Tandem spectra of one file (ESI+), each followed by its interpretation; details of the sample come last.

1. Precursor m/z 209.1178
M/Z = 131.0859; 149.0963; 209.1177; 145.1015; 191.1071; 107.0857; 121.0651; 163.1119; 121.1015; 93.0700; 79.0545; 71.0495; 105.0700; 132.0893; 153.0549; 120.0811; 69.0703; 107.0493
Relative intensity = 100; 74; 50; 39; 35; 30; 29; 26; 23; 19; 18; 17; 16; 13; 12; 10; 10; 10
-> Formula only (level 4): ion C12H17O3+; adduct uncertain. tR 149 s.

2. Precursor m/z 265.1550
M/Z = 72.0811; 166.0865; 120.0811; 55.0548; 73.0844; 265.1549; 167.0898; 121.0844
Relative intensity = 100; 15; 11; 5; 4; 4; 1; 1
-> Putatively Valylphenylalanine (C14H20N2O3, [M+H]+): CC(C)C(N)C(O)=NC(Cc1ccccc1)C(=O)O Stereochemistry is not determined. Belongs to Organic acids and derivatives / Carboxylic acids and derivatives. tR 118 s.

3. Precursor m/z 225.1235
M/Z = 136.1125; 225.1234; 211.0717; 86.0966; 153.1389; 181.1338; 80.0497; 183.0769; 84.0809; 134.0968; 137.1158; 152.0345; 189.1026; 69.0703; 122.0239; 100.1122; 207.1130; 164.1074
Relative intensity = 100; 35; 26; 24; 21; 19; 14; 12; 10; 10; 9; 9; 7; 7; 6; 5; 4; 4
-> The ion is C11H17N2O3+. tR 130 s.

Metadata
Species: Homo sapiens
MS platform: Q Exactive
Study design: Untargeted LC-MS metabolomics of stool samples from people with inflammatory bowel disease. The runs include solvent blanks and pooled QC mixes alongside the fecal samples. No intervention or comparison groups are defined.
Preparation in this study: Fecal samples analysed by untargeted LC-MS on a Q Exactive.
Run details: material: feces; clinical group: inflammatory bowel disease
Project: IBD Stool Samples Metabolomics
Tags: metabolomics, LCMS, Untargeted Metabolomics, Stool
